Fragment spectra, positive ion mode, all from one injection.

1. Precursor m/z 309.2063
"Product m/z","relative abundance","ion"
"57.0704","51","C4H9+"
"83.0858","24","C6H11+"
"85.0286","13","C4H5O2+"
"115.0391","74","C5H7O3+"
"123.0441","12","C7H7O2+"
"133.1013","27","C10H13+"
"137.0599","50","C8H9O2+"
"147.1170","12","C11H15+"
"151.1120","12","C10H15O+"
"153.0548","12","C8H9O3+"
"165.0549","38","C9H9O3+"
"175.1119","32","C12H15O+"
"179.1070","31","C11H15O2+"
"193.1226","100","C12H17O2+"
"197.0812","17","C10H13O4+"
"221.1176","48","C13H17O3+"
"225.1486","15","C13H21O3+"
"249.1852","35","C16H25O2+"
"253.1439","29","C14H21O4+"
"277.1800","25","C17H25O3+"
"281.2115","46","C17H29O3+"
"309.2056","24","C18H29O4+ (precursor)"
ID: Composition C18H29O4+; not identified further. (p = 1.00). Retention 414 s.

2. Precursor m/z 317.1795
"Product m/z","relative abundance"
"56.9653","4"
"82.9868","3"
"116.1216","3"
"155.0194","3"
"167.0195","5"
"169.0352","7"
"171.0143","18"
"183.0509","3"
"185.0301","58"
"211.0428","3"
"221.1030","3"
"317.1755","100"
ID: Unknown. Retention 428 s.

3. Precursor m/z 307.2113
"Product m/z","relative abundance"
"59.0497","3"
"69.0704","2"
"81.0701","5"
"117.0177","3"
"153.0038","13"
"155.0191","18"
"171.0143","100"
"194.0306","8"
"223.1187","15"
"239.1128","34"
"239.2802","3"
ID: No annotation. Retention 431 s.

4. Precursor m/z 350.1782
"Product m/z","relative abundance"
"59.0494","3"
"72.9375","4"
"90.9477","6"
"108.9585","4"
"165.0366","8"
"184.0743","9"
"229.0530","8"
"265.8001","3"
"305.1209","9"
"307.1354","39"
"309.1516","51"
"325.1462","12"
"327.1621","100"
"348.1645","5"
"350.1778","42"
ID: Unknown. Retention 437 s.

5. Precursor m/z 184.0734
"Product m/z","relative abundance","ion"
"60.0813","12","C3H10N+"
"71.0733","2",""
"86.0966","56","C5H12N+"
"98.9842","2","H4O4P+"
"104.1072","1",""
"124.9999","36","C2H6O4P+"
"184.0735","100","C5H15NO4P+ (precursor)"
ID: Composition C5H15NO4P+; not identified further. (p = 1.00). Retention 513 s.

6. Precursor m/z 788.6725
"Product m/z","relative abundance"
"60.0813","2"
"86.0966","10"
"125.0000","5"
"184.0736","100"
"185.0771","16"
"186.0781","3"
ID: No annotation. Retention 519 s.

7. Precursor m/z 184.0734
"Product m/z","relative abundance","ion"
"60.0813","12","C3H10N+"
"71.0734","2",""
"86.0966","59","C5H12N+"
"98.9842","3","H4O4P+"
"104.1072","2",""
"115.9641","1",""
"118.9676","2",""
"119.9685","2",""
"125.0000","38","C2H6O4P+"
"141.9834","1",""
"184.0736","100","C5H15NO4P+ (precursor)"
ID: Composition C5H15NO4P+; not identified further. May be an in-source fragment. (p = 1.00). Retention 535 s.

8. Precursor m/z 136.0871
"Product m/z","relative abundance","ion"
"54.0344","8","C3H4N+"
"68.0499","7","C4H6N+"
"83.0606","1",""
"93.0449","2","C5H5N2+"
"94.0482","1",""
"95.0606","17","C5H7N2+"
"96.0683","30",""
"108.0558","1",""
"109.0762","40","C6H9N2+"
"119.0604","2","C7H7N2+"
"136.0871","100","C7H10N3+ (precursor)"
ID: Composition C7H10N3+; not identified further. (p = 1.00). Retention 602 s.

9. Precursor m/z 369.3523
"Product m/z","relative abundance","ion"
"57.0705","12","C4H9+"
"69.0704","13","C5H9+"
"81.0702","32","C6H9+"
"83.0857","17","C6H11+"
"95.0858","40","C7H11+"
"97.1014","13","C7H13+"
"105.0702","12","C8H9+"
"107.0859","12","C8H11+"
"109.1013","32","C8H13+"
"121.1015","14","C9H13+"
"123.1169","16","C9H15+"
"133.1012","16","C10H13+"
"135.1167","37","C10H15+"
"147.1172","58","C11H15+"
"149.1326","11","C11H17+"
"161.1324","47","C12H17+"
"163.1480","12","C12H19+"
"175.1489","20","C13H19+"
"189.1642","13","C14H21+"
"215.1796","15","C16H23+"
"243.2108","14","C18H27+"
"369.3523","100","C27H45+ (precursor)"
ID: Composition C27H45+; not identified further. Class: Steroids and steroid derivatives. (p = 1.00). Retention 608 s.

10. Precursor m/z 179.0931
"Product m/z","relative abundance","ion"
"68.0499","5","C4H6N+"
"95.0605","25","C5H7N2+"
"110.0715","2",""
"120.0558","4",""
"137.0824","100","C6H9N4+"
"161.0827","3",""
"179.0931","17","C8H11N4O+ (precursor)"
ID: Composition C8H11N4O+; not identified further. (p = 1.00). Retention 612 s.

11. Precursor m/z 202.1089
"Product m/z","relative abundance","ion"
"79.0294","5","C4H3N2+"
"93.0448","6","C5H5N2+"
"119.0606","3",""
"120.0557","15","C6H6N3+"
"121.0636","4",""
"134.0714","4",""
"161.0824","100","C8H9N4+"
"175.0980","2",""
"178.9880","4",""
"179.0067","4",""
"179.0929","14",""
"202.1089","23","C10H12N5+ (precursor)"
ID: Composition C10H12N5+; not identified further. (p = 1.00). Retention 613 s.

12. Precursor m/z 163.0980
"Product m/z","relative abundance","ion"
"54.0344","50","C3H4N+"
"81.0450","40","C4H5N2+"
"95.0605","10","C5H7N2+"
"97.0761","15","C5H9N2+"
"98.0714","4",""
"121.0762","5","C7H9N2+"
"122.0715","94","C6H8N3+"
"123.0793","3",""
"136.0871","54","C7H10N3+"
"140.0820","13",""
"163.0980","100","C8H11N4+ (precursor)"
ID: Composition C8H11N4+; not identified further. (p = 1.00). Retention 617 s.

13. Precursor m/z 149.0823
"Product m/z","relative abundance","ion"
"64.9277","2",""
"67.0295","100","C3H3N2+"
"81.0450","3",""
"107.0605","6","C6H7N2+"
"108.0569","8",""
"108.0686","24","C6H8N2+•"
"109.0763","3",""
"122.0715","10","C6H8N3+"
"123.9645","4",""
"125.9802","6",""
"140.0820","4",""
"149.0825","31","C7H9N4+ (precursor)"
ID: Composition C7H9N4+; not identified further. (p = 1.00). Retention 620 s.

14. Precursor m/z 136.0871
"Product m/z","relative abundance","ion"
"54.0344","7","C3H4N+"
"68.0499","7","C4H6N+"
"83.0606","1",""
"93.0448","2","C5H5N2+"
"94.0478","1",""
"95.0606","16","C5H7N2+"
"96.0683","31",""
"108.0559","1",""
"109.0762","39","C6H9N2+"
"119.0605","1",""
"136.0872","100","C7H10N3+ (precursor)"
ID: Composition C7H10N3+; not identified further. (p = 1.00). Retention 622 s.

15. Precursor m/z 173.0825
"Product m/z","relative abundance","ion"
"91.0293","62","C5H3N2+"
"105.0449","7","C6H5N2+"
"132.0558","100","C7H6N3+"
"133.0636","4",""
"146.0713","10","C8H8N3+"
"148.9772","8",""
"149.9814","8",""
"149.9977","3",""
"150.0665","10",""
"173.0824","85","C9H9N4+ (precursor)"
ID: Composition C9H9N4+; not identified further. (p = 0.99). Retention 630 s.

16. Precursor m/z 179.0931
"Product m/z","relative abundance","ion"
"68.0499","4","C4H6N+"
"95.0605","24","C5H7N2+"
"97.0398","2",""
"110.0715","3",""
"120.0558","4",""
"137.0824","100","C6H9N4+"
"161.0825","2",""
"179.0930","18","C8H11N4O+ (precursor)"
ID: Composition C8H11N4O+; not identified further. (p = 1.00). Retention 632 s.

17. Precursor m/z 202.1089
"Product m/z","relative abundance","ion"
"79.0293","6","C4H3N2+"
"93.0448","6","C5H5N2+"
"119.0605","2",""
"120.0558","17","C6H6N3+"
"121.0636","4",""
"134.0715","4",""
"161.0824","100","C8H9N4+"
"175.0979","3",""
"178.9880","4",""
"179.0068","6",""
"179.0242","3",""
"179.0929","15",""
"202.1089","26","C10H12N5+ (precursor)"
ID: Composition C10H12N5+; not identified further. (p = 0.99). Retention 634 s.

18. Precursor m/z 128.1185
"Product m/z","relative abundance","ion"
"58.0657","2",""
"70.0655","18","C4H8N+"
"86.0603","3",""
"111.0919","100","C6H11N2+"
"128.1183","14","C6H14N3+ (precursor)"
ID: Composition C6H14N3+; not identified further. (p = 1.00). Retention 636 s.
Possible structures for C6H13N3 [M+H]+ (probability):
- (2-methyl-1,4,5,6-tetrahydropyrimidin-6-yl)methanamine, CC1=NCCC(CN)N1 13%
- 3-(3-aminopropylamino)propanenitrile, N#CCCNCCCN 6%
- none of these 81%

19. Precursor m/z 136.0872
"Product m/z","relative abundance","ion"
"54.0344","8","C3H4N+"
"68.0499","7","C4H6N+"
"83.0607","1",""
"93.0448","2","C5H5N2+"
"94.0477","1",""
"95.0606","17","C5H7N2+"
"96.0683","30",""
"107.0604","1",""
"108.0559","1",""
"109.0762","39","C6H9N2+"
"119.0606","2","C7H7N2+"
"136.0872","100","C7H10N3+ (precursor)"
ID: Composition C7H10N3+; not identified further. (p = 1.00). Retention 642 s.

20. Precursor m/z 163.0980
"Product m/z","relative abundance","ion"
"54.0344","62","C3H4N+"
"81.0450","43","C4H5N2+"
"95.0605","10","C5H7N2+"
"97.0762","15","C5H9N2+"
"98.0715","4","C4H8N3+"
"121.0762","5","C7H9N2+"
"122.0715","95","C6H8N3+"
"123.0792","4",""
"136.0871","58","C7H10N3+"
"140.0820","13",""
"163.0980","100","C8H11N4+ (precursor)"
ID: Composition C8H11N4+; not identified further. (p = 1.00). Retention 643 s.

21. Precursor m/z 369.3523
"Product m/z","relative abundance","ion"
"67.0548","10","C5H7+"
"81.0701","24","C6H9+"
"83.0859","14","C6H11+"
"93.0699","10","C7H9+"
"95.0856","41","C7H11+"
"97.1013","19","C7H13+"
"105.0701","11","C8H9+"
"107.0857","13","C8H11+"
"109.1014","36","C8H13+"
"121.1014","15","C9H13+"
"123.1172","16","C9H15+"
"133.1013","15","C10H13+"
"135.1171","35","C10H15+"
"147.1171","63","C11H15+"
"149.1328","16","C11H17+"
"161.1328","47","C12H17+"
"175.1482","20","C13H19+"
"189.1642","13","C14H21+"
"215.1806","10","C16H23+"
"233.2266","10","C17H29+"
"243.2107","10","C18H27+"
"369.3520","100","C27H45+ (precursor)"
ID: Composition C27H45+; not identified further. Class: Steroids and steroid derivatives. (p = 1.00). Retention 650 s.

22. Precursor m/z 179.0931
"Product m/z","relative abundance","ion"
"68.0499","4","C4H6N+"
"95.0605","23","C5H7N2+"
"110.0715","3",""
"120.0557","4",""
"137.0824","100","C6H9N4+"
"161.0827","2",""
"179.0930","17","C8H11N4O+ (precursor)"
ID: Composition C8H11N4O+; not identified further. (p = 1.00). Retention 652 s.

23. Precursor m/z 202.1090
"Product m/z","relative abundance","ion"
"68.0499","2",""
"79.0294","6","C4H3N2+"
"93.0449","6","C5H5N2+"
"95.0606","2",""
"119.0607","3",""
"120.0558","17","C6H6N3+"
"121.0636","5",""
"134.0715","4",""
"161.0825","100","C8H9N4+"
"175.0981","2",""
"178.9881","3",""
"179.0068","7",""
"179.0242","3",""
"179.0930","14",""
"202.1090","24","C10H12N5+ (precursor)"
ID: Composition C10H12N5+; not identified further. (p = 1.00). Retention 654 s.

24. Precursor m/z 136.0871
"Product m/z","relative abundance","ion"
"54.0344","8","C3H4N+"
"68.0499","8","C4H6N+"
"83.0606","1",""
"93.0448","2","C5H5N2+"
"94.0481","1",""
"95.0605","17","C5H7N2+"
"96.0683","30",""
"108.0559","1",""
"109.0762","41","C6H9N2+"
"119.0605","2",""
"136.0871","100","C7H10N3+ (precursor)"
ID: Composition C7H10N3+; not identified further. (p = 1.00). Retention 663 s.

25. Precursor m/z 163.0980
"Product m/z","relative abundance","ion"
"54.0344","61","C3H4N+"
"68.0499","2",""
"81.0450","43","C4H5N2+"
"95.0605","9","C5H7N2+"
"97.0762","15","C5H9N2+"
"98.0714","4","C4H8N3+"
"121.0762","5","C7H9N2+"
"122.0715","92","C6H8N3+"
"123.0793","3",""
"136.0871","57","C7H10N3+"
"139.9959","2",""
"140.0820","13",""
"146.0715","2",""
"163.0981","100","C8H11N4+ (precursor)"
ID: Composition C8H11N4+; not identified further. (p = 1.00). Retention 663 s.

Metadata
Organism or sample type: Homo sapiens
MS platform: Q Exactive
Preparation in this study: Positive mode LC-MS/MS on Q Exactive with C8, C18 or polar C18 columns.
Method: positive mode, C8 column, Q Exactive
Dataset: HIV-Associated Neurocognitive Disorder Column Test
